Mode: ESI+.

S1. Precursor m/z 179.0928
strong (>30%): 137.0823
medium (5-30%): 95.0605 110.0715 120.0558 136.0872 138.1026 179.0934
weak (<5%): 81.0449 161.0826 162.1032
Ion formula C8H11N4O+; adduct and structure open. Estimated probability 0.96. Eluted at 674 s.
Peak formulas, by exact mass: 179.0934 C8H11N4O+ (precursor) | 161.0826 C8H9N4+ (H2O lost) | 137.0823 C6H9N4+ (C2H2O lost) | 136.0872 C7H10N3+ (HNCO lost) | 120.0558 C6H6N3+ (C2H5NO lost) | 110.0715 C5H8N3+ (C3H3NO lost) | 95.0605 C5H7N2+ (C3H4N2O lost) | 81.0449 C4H5N2+ (C4H6N2O lost)

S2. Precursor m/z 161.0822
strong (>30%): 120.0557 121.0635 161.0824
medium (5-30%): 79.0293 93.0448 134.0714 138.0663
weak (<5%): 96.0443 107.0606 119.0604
Ion formula C8H9N4+; adduct and structure open. Estimated probability 1.00. Eluted at 677 s.
Peak formulas, by exact mass: 161.0824 C8H9N4+ (precursor) | 134.0714 C7H8N3+ (HCN lost) | 121.0635 C6H7N3+• | 120.0557 C6H6N3+ (C2H3N lost) | 119.0604 C7H7N2+ (CH2N2 lost) | 107.0606 C6H7N2+ (C2H2N2 lost) | 93.0448 C5H5N2+ (C3H4N2 lost) | 79.0293 C4H3N2+ (C4H6N2 lost)

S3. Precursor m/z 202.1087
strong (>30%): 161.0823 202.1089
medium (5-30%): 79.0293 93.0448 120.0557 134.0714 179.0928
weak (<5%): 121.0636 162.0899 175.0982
Ion formula C10H12N5+; adduct and structure open. Estimated probability 0.99. Eluted at 677 s.
Peak formulas, by exact mass: 202.1089 C10H12N5+ (precursor) | 175.0982 C9H11N4+ (HCN lost) | 161.0823 C8H9N4+ (C2H3N lost) | 134.0714 C7H8N3+ (C3H4N2 lost) | 120.0557 C6H6N3+ (C4H6N2 lost) | 93.0448 C5H5N2+ | 79.0293 C4H3N2+

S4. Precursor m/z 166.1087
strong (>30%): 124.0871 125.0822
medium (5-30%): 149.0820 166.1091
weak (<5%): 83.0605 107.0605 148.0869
Ion formula C7H12N5+; adduct and structure open. Estimated probability 1.00. Eluted at 677 s.
Peak formulas, by exact mass: 166.1091 C7H12N5+ (precursor) | 149.0820 C7H9N4+ (NH3 lost) | 125.0822 C5H9N4+ (C2H3N lost) | 124.0871 C6H10N3+ (CH2N2 lost)

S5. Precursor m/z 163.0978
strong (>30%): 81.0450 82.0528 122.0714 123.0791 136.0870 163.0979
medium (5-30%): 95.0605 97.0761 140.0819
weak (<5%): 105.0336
Ion formula C8H11N4+; adduct and structure open. Estimated probability 1.00. Eluted at 678 s.
Peak formulas, by exact mass: 163.0979 C8H11N4+ (precursor) | 136.0870 C7H10N3+ (HCN lost) | 123.0791 C6H9N3+• | 122.0714 C6H8N3+ (C2H3N lost) | 97.0761 C5H9N2+ (C3H2N2 lost) | 95.0605 C5H7N2+ (C3H4N2 lost) | 81.0450 C4H5N2+ (C4H6N2 lost)

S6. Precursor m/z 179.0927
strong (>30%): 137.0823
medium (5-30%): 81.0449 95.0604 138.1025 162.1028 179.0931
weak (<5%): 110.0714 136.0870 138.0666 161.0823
Ion formula C8H11N4O+; adduct and structure open. Estimated probability 0.96. Eluted at 681 s.
Peak formulas, by exact mass: 179.0931 C8H11N4O+ (precursor) | 161.0823 C8H9N4+ (H2O lost) | 138.0666 C6H8N3O+ (C2H3N lost) | 137.0823 C6H9N4+ (C2H2O lost) | 136.0870 C7H10N3+ (HNCO lost) | 110.0714 C5H8N3+ (C3H3NO lost) | 95.0604 C5H7N2+ (C3H4N2O lost) | 81.0449 C4H5N2+ (C4H6N2O lost)

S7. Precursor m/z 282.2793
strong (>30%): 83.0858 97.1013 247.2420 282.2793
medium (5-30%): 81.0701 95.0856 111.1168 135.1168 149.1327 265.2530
FA 18:1 amide, C18H35NO, [M+H]+ (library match). Double-bond position and branching are not determined. Eluted at 682 s.
Peak formulas, by exact mass: 282.2793 C18H36NO+ (precursor) | 265.2530 C18H33O+ (NH3 lost) | 247.2420 C18H31+ (H2O + NH3 lost) | 149.1327 C11H17+ | 135.1168 C10H15+ | 111.1168 C8H15+ | 97.1013 C7H13+ | 95.0856 C7H11+ | 83.0858 C6H11+ | 81.0701 C6H9+

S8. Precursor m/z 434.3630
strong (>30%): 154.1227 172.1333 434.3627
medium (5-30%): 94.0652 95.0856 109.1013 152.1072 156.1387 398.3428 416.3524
Ion formula C27H48NO3+; adduct and structure open. Estimated probability 0.99. Eluted at 683 s.
Peak formulas, by exact mass: 434.3627 C27H48NO3+ (precursor) | 416.3524 C27H46NO2+ (H2O lost) | 398.3428 C27H44NO+ (2 H2O lost) | 172.1333 C9H18NO2+ | 156.1387 C9H18NO+ | 154.1227 C9H16NO+ | 152.1072 C9H14NO+ | 109.1013 C8H13+ | 95.0856 C7H11+ | 94.0652 C6H8N+

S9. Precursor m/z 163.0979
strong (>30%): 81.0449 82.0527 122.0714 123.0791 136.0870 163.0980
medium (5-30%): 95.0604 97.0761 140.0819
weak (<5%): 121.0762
Ion formula C8H11N4+; adduct and structure open. Estimated probability 1.00. Eluted at 684 s.
Peak formulas, by exact mass: 163.0980 C8H11N4+ (precursor) | 136.0870 C7H10N3+ (HCN lost) | 123.0791 C6H9N3+• | 122.0714 C6H8N3+ (C2H3N lost) | 121.0762 C7H9N2+ (CH2N2 lost) | 97.0761 C5H9N2+ (C3H2N2 lost) | 95.0604 C5H7N2+ (C3H4N2 lost) | 81.0449 C4H5N2+ (C4H6N2 lost)

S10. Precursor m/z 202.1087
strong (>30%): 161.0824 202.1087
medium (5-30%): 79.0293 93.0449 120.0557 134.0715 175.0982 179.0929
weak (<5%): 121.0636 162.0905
Ion formula C10H12N5+; adduct and structure open. Estimated probability 0.99. Eluted at 685 s.
Peak formulas, by exact mass: 202.1087 C10H12N5+ (precursor) | 175.0982 C9H11N4+ (HCN lost) | 161.0824 C8H9N4+ (C2H3N lost) | 134.0715 C7H8N3+ (C3H4N2 lost) | 120.0557 C6H6N3+ (C4H6N2 lost) | 93.0449 C5H5N2+ | 79.0293 C4H3N2+

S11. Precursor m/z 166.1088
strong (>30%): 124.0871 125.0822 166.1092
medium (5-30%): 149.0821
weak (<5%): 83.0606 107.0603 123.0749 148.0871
Ion formula C7H12N5+; adduct and structure open. Estimated probability 1.00. Eluted at 685 s.
Peak formulas, by exact mass: 166.1092 C7H12N5+ (precursor) | 149.0821 C7H9N4+ (NH3 lost) | 125.0822 C5H9N4+ (C2H3N lost) | 124.0871 C6H10N3+ (CH2N2 lost)

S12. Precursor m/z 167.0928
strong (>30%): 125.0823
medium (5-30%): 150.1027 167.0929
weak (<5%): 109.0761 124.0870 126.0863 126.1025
Ion C7H11N4O+, likely [M+H]+ of C7H10N4O; structure open. Estimated probability 0.95. Eluted at 685 s.
Candidates for C7H10N4O [M+H]+, with the chance of each: CC(=O)Nc1nc(C)nc(C)n1 (in silico) 6% | CC(=O)Nc1nnc(C)c(C)n1 (in silico) 5% | N-[6-(methylamino)pyrimidin-4-yl]acetamide, CNc1cc(NC(C)=O)ncn1 4% | none of these 85%
Peak formulas, by exact mass: 167.0929 C7H11N4O+ (precursor) | 125.0823 C5H9N4+ (C2H2O lost) | 109.0761 C6H9N2+ (CH2N2O lost)

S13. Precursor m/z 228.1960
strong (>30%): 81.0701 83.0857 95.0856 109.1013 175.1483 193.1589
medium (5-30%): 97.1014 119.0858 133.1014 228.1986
Ion formula C13H26NO2+; adduct and structure open. Estimated probability 1.00. Eluted at 686 s.
Peak formulas, by exact mass: 228.1986 C13H26NO2+ (precursor) | 193.1589 C13H21O+ (H2O + NH3 lost) | 175.1483 C13H19+ (2 H2O + NH3 lost) | 133.1014 C10H13+ (C3H13NO2 lost) | 119.0858 C9H11+ | 109.1013 C8H13+ | 97.1014 C7H13+ | 95.0856 C7H11+ | 83.0857 C6H11+ | 81.0701 C6H9+

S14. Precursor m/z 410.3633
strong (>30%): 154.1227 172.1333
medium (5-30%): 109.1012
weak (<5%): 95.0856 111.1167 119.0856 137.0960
Ion C25H48NO3+, likely [M+H]+ of C25H47NO3; structure open. Estimated probability 0.95. Eluted at 688 s.
Candidates for C25H47NO3 [M+H]+, with the chance of each: CCCCCCCCCCCCCCCC(=O)NCC1(CC(=O)O)CCCCC1 (in silico) 15% | 2-(hexadecanoylamino)-6-methyl-5-methylideneheptanoic acid, C=C(CCC(NC(=O)CCCCCCCCCCCCCCC)C(=O)O)C(C)C 5% | none of these 80%
Peak formulas, by exact mass: 172.1333 C9H18NO2+ | 154.1227 C9H16NO+ | 137.0960 C9H13O+ | 109.1012 C8H13+

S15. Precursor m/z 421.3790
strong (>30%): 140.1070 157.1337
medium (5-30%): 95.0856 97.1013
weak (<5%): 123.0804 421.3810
Best ion formula, uncertain: C26H49N2O2+. Estimated probability 0.69. Eluted at 689 s.
Peak formulas, by exact mass: 421.3810 C26H49N2O2+ (precursor) | 157.1337 C8H17N2O+ | 140.1070 C8H14NO+ | 123.0804 C8H11O+ | 97.1013 C7H13+ | 95.0856 C7H11+

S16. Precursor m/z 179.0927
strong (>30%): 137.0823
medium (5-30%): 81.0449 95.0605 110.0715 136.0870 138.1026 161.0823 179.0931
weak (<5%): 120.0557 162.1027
Ion formula C8H11N4O+; adduct and structure open. Estimated probability 0.96. Eluted at 689 s.
Peak formulas, by exact mass: 179.0931 C8H11N4O+ (precursor) | 161.0823 C8H9N4+ (H2O lost) | 137.0823 C6H9N4+ (C2H2O lost) | 136.0870 C7H10N3+ (HNCO lost) | 120.0557 C6H6N3+ (C2H5NO lost) | 110.0715 C5H8N3+ (C3H3NO lost) | 95.0605 C5H7N2+ (C3H4N2O lost) | 81.0449 C4H5N2+ (C4H6N2O lost)

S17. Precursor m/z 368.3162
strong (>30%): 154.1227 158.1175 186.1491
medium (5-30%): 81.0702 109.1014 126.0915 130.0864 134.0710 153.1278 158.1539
Ion formula C22H42NO3+; adduct and structure open. Estimated probability 0.97. Eluted at 689 s.
Peak formulas, by exact mass: 186.1491 C10H20NO2+ | 158.1539 C9H20NO+ | 158.1175 C8H16NO2+ | 154.1227 C9H16NO+ | 153.1278 C10H17O+ | 130.0864 C6H12NO2+ | 126.0915 C7H12NO+ | 109.1014 C8H13+ | 81.0702 C6H9+

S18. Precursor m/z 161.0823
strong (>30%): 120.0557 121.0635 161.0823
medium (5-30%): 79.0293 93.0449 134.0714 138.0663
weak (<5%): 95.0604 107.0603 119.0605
Ion formula C8H9N4+; adduct and structure open. Estimated probability 1.00. Eluted at 689 s.
Peak formulas, by exact mass: 161.0823 C8H9N4+ (precursor) | 134.0714 C7H8N3+ (HCN lost) | 121.0635 C6H7N3+• | 120.0557 C6H6N3+ (C2H3N lost) | 93.0449 C5H5N2+ (C3H4N2 lost) | 79.0293 C4H3N2+ (C4H6N2 lost)

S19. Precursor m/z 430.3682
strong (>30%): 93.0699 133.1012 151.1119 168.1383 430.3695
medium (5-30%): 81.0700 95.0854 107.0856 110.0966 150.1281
Ion formula C28H48NO2+; adduct and structure open. Estimated probability 1.00. Eluted at 690 s.
Peak formulas, by exact mass: 430.3695 C28H48NO2+ (precursor) | 168.1383 C10H18NO+ | 151.1119 C10H15O+ | 150.1281 C10H16N+ | 133.1012 C10H13+ | 110.0966 C7H12N+ | 107.0856 C8H11+ | 95.0854 C7H11+ | 93.0699 C7H9+ | 81.0700 C6H9+

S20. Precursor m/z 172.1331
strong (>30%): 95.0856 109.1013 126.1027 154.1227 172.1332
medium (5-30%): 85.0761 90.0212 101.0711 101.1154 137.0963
Ion C9H18NO2+, likely [M+H]+ of C9H17NO2; structure open. Estimated probability 0.94. Eluted at 692 s.
Peak formulas, by exact mass: 172.1332 C9H18NO2+ (precursor) | 154.1227 C9H16NO+ (H2O lost) | 137.0963 C9H13O+ (H2O + NH3 lost) | 109.1013 C8H13+ (CH5NO2 lost) | 95.0856 C7H11+ (C2H7NO2 lost)

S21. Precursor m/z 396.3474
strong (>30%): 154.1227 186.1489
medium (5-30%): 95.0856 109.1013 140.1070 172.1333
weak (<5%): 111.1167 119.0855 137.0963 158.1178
Ion C24H46NO3+, likely [M+H]+ of C24H45NO3; structure open. Estimated probability 0.75. Eluted at 692 s.
Candidates for C24H45NO3 [M+H]+, with the chance of each: CCCCCCCCCCCCCCC(=O)NCC1(CC(=O)O)CCCCC1 (in silico) 9% | CCCCCCCCCCCCCC(=O)NCC1(CC(=O)OC)CCCCC1 (in silico) 3% | none of these 88%
Peak formulas, by exact mass: 186.1489 C10H20NO2+ | 172.1333 C9H18NO2+ | 154.1227 C9H16NO+ | 140.1070 C8H14NO+ | 109.1013 C8H13+ | 95.0856 C7H11+

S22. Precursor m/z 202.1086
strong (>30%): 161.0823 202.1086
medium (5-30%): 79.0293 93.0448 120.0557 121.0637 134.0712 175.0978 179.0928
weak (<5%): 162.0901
Ion formula C10H12N5+; adduct and structure open. Estimated probability 0.99. Eluted at 693 s.
Peak formulas, by exact mass: 202.1086 C10H12N5+ (precursor) | 175.0978 C9H11N4+ (HCN lost) | 161.0823 C8H9N4+ (C2H3N lost) | 134.0712 C7H8N3+ (C3H4N2 lost) | 120.0557 C6H6N3+ (C4H6N2 lost) | 93.0448 C5H5N2+ | 79.0293 C4H3N2+

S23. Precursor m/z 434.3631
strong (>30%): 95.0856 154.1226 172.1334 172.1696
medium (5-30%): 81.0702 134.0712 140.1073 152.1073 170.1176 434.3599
Ion formula C27H48NO3+; adduct and structure open. Estimated probability 1.00. Eluted at 693 s.
Peak formulas, by exact mass: 434.3599 C27H48NO3+ (precursor) | 172.1696 C10H22NO+ | 172.1334 C9H18NO2+ | 170.1176 C9H16NO2+ | 154.1226 C9H16NO+ | 152.1073 C9H14NO+ | 140.1073 C8H14NO+ | 95.0856 C7H11+ | 81.0702 C6H9+

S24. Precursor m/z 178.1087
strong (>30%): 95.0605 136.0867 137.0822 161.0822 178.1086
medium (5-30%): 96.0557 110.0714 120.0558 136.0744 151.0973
Ion formula C8H12N5+; adduct and structure open. Estimated probability 1.00. Eluted at 694 s.
Peak formulas, by exact mass: 178.1086 C8H12N5+ (precursor) | 161.0822 C8H9N4+ (NH3 lost) | 151.0973 C7H11N4+ (HCN lost) | 137.0822 C6H9N4+ (C2H3N lost) | 136.0867 C7H10N3+ (CH2N2 lost) | 120.0558 C6H6N3+ (C2H6N2 lost) | 110.0714 C5H8N3+ (C3H4N2 lost) | 96.0557 C4H6N3+ (C4H6N2 lost) | 95.0605 C5H7N2+ (C3H5N3 lost)

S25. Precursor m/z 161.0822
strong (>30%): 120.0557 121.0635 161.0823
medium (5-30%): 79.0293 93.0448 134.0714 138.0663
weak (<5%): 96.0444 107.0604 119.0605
Ion formula C8H9N4+; adduct and structure open. Estimated probability 1.00. Eluted at 696 s.
Peak formulas, by exact mass: 161.0823 C8H9N4+ (precursor) | 134.0714 C7H8N3+ (HCN lost) | 121.0635 C6H7N3+• | 120.0557 C6H6N3+ (C2H3N lost) | 119.0605 C7H7N2+ (CH2N2 lost) | 93.0448 C5H5N2+ (C3H4N2 lost) | 79.0293 C4H3N2+ (C4H6N2 lost)

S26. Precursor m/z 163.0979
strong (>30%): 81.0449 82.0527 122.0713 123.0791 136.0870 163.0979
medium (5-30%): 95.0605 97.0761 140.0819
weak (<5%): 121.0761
Ion formula C8H11N4+; adduct and structure open. Estimated probability 1.00. Eluted at 697 s.
Peak formulas, by exact mass: 163.0979 C8H11N4+ (precursor) | 136.0870 C7H10N3+ (HCN lost) | 123.0791 C6H9N3+• | 122.0713 C6H8N3+ (C2H3N lost) | 97.0761 C5H9N2+ (C3H2N2 lost) | 95.0605 C5H7N2+ (C3H4N2 lost) | 81.0449 C4H5N2+ (C4H6N2 lost)

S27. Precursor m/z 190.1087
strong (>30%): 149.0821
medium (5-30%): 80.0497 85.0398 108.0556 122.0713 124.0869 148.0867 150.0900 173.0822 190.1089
Ion formula C9H12N5+; adduct and structure open. Estimated probability 0.99. Eluted at 698 s.
Peak formulas, by exact mass: 190.1089 C9H12N5+ (precursor) | 173.0822 C9H9N4+ (NH3 lost) | 149.0821 C7H9N4+ (C2H3N lost) | 148.0867 C8H10N3+ (CH2N2 lost) | 124.0869 C6H10N3+ (C3H2N2 lost) | 122.0713 C6H8N3+ (C3H4N2 lost) | 108.0556 C5H6N3+ (C4H6N2 lost) | 80.0497 C5H6N+

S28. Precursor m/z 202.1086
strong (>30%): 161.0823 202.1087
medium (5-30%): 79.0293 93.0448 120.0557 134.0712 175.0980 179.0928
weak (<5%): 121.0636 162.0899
Ion formula C10H12N5+; adduct and structure open. Estimated probability 0.99. Eluted at 698 s.
Peak formulas, by exact mass: 202.1087 C10H12N5+ (precursor) | 175.0980 C9H11N4+ (HCN lost) | 161.0823 C8H9N4+ (C2H3N lost) | 134.0712 C7H8N3+ (C3H4N2 lost) | 120.0557 C6H6N3+ (C4H6N2 lost) | 93.0448 C5H5N2+ | 79.0293 C4H3N2+

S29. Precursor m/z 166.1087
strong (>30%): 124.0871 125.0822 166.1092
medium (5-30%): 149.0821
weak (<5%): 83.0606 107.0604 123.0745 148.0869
Ion formula C7H12N5+; adduct and structure open. Estimated probability 1.00. Eluted at 699 s.
Peak formulas, by exact mass: 166.1092 C7H12N5+ (precursor) | 149.0821 C7H9N4+ (NH3 lost) | 125.0822 C5H9N4+ (C2H3N lost) | 124.0871 C6H10N3+ (CH2N2 lost)

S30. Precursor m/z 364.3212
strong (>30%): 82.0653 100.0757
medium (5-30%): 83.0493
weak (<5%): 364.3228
Ion formula C23H42NO2+; adduct and structure open. Estimated probability 0.99. Eluted at 699 s.
Peak formulas, by exact mass: 364.3228 C23H42NO2+ (precursor) | 100.0757 C5H10NO+ | 83.0493 C5H7O+ | 82.0653 C5H8N+

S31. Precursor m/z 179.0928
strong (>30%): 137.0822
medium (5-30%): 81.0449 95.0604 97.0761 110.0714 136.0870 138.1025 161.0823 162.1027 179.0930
Ion formula C8H11N4O+; adduct and structure open. Estimated probability 0.96. Eluted at 700 s.
Peak formulas, by exact mass: 179.0930 C8H11N4O+ (precursor) | 161.0823 C8H9N4+ (H2O lost) | 137.0822 C6H9N4+ (C2H2O lost) | 136.0870 C7H10N3+ (HNCO lost) | 110.0714 C5H8N3+ (C3H3NO lost) | 97.0761 C5H9N2+ (C3H2N2O lost) | 95.0604 C5H7N2+ (C3H4N2O lost) | 81.0449 C4H5N2+ (C4H6N2O lost)

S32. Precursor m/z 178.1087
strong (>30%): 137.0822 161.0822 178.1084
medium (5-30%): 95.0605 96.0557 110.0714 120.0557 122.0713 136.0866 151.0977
Ion formula C8H12N5+; adduct and structure open. Estimated probability 1.00. Eluted at 701 s.
Peak formulas, by exact mass: 178.1084 C8H12N5+ (precursor) | 161.0822 C8H9N4+ (NH3 lost) | 151.0977 C7H11N4+ (HCN lost) | 137.0822 C6H9N4+ (C2H3N lost) | 136.0866 C7H10N3+ (CH2N2 lost) | 122.0713 C6H8N3+ (C2H4N2 lost) | 120.0557 C6H6N3+ (C2H6N2 lost) | 110.0714 C5H8N3+ (C3H4N2 lost) | 96.0557 C4H6N3+ (C4H6N2 lost) | 95.0605 C5H7N2+ (C3H5N3 lost)

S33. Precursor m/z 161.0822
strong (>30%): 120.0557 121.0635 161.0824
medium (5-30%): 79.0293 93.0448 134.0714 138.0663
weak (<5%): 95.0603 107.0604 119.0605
Ion formula C8H9N4+; adduct and structure open. Estimated probability 1.00. Eluted at 701 s.
Peak formulas, by exact mass: 161.0824 C8H9N4+ (precursor) | 134.0714 C7H8N3+ (HCN lost) | 121.0635 C6H7N3+• | 120.0557 C6H6N3+ (C2H3N lost) | 119.0605 C7H7N2+ (CH2N2 lost) | 93.0448 C5H5N2+ (C3H4N2 lost) | 79.0293 C4H3N2+ (C4H6N2 lost)

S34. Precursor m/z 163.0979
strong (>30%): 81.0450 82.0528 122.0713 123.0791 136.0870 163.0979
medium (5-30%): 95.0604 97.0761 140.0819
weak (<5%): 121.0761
Ion formula C8H11N4+; adduct and structure open. Estimated probability 1.00. Eluted at 703 s.
Peak formulas, by exact mass: 163.0979 C8H11N4+ (precursor) | 136.0870 C7H10N3+ (HCN lost) | 123.0791 C6H9N3+• | 122.0713 C6H8N3+ (C2H3N lost) | 121.0761 C7H9N2+ (CH2N2 lost) | 97.0761 C5H9N2+ (C3H2N2 lost) | 95.0604 C5H7N2+ (C3H4N2 lost) | 81.0450 C4H5N2+ (C4H6N2 lost)

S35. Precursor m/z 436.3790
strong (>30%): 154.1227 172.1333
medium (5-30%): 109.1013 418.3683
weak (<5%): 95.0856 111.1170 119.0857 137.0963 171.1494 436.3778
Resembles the [M+H]+ spectrum of FA 18:1 amide of gamma-aminobutyric acid (m/z 368.3159); the precursor differs by +C5H8. 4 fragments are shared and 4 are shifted. So [M+H]+ of C27H49NO3. The formula is firmer than the structure. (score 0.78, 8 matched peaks). Eluted at 703 s.
Peak formulas, by exact mass: 436.3778 C27H50NO3+ (precursor) | 172.1333 C9H18NO2+ | 154.1227 C9H16NO+ | 111.1170 C8H15+ | 109.1013 C8H13+ | 95.0856 C7H11+

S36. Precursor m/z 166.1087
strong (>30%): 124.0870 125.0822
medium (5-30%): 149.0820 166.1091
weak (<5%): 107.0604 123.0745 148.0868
Ion formula C7H12N5+; adduct and structure open. Estimated probability 1.00. Eluted at 705 s.
Peak formulas, by exact mass: 166.1091 C7H12N5+ (precursor) | 149.0820 C7H9N4+ (NH3 lost) | 125.0822 C5H9N4+ (C2H3N lost) | 124.0870 C6H10N3+ (CH2N2 lost)

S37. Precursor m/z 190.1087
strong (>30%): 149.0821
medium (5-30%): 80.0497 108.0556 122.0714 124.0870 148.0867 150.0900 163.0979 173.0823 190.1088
Ion formula C9H12N5+; adduct and structure open. Estimated probability 0.99. Eluted at 707 s.
Peak formulas, by exact mass: 190.1088 C9H12N5+ (precursor) | 173.0823 C9H9N4+ (NH3 lost) | 163.0979 C8H11N4+ (HCN lost) | 149.0821 C7H9N4+ (C2H3N lost) | 148.0867 C8H10N3+ (CH2N2 lost) | 124.0870 C6H10N3+ (C3H2N2 lost) | 122.0714 C6H8N3+ (C3H4N2 lost) | 108.0556 C5H6N3+ (C4H6N2 lost) | 80.0497 C5H6N+

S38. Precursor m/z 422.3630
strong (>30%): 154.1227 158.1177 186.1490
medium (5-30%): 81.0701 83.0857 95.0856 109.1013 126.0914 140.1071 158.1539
Ion formula C26H48NO3+; adduct and structure open. Estimated probability 0.91. Eluted at 707 s.
Peak formulas, by exact mass: 186.1490 C10H20NO2+ | 158.1539 C9H20NO+ | 158.1177 C8H16NO2+ | 154.1227 C9H16NO+ | 140.1071 C8H14NO+ | 126.0914 C7H12NO+ | 109.1013 C8H13+ | 95.0856 C7H11+ | 83.0857 C6H11+ | 81.0701 C6H9+

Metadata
Source given for the study: environmental samples
Instrument: Q Exactive
Study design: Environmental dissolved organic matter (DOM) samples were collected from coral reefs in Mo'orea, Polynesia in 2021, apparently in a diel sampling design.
Material: reef water dissolved organic matter
Setting: coral reef
Dataset: Moorea2021 Diel PearlJam Recharge
Repository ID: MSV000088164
